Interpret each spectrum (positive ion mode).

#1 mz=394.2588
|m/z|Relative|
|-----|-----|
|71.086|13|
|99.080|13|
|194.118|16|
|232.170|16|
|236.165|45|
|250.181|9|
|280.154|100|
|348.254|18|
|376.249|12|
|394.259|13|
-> The ion is C22H36NO5+. tR 6.3 min.

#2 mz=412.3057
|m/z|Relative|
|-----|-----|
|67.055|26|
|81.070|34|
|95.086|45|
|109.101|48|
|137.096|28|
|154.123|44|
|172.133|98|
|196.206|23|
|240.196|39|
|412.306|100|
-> Best formula C23H41NO5 as [M+H]+; not identified further. tR 6.3 min.

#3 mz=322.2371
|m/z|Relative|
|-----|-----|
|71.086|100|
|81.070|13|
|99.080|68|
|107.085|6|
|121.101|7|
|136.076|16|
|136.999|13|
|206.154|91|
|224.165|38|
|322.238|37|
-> The ion is C19H32NO3+. tR 6.3 min.

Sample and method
Acquired on: Q Exactive
Sample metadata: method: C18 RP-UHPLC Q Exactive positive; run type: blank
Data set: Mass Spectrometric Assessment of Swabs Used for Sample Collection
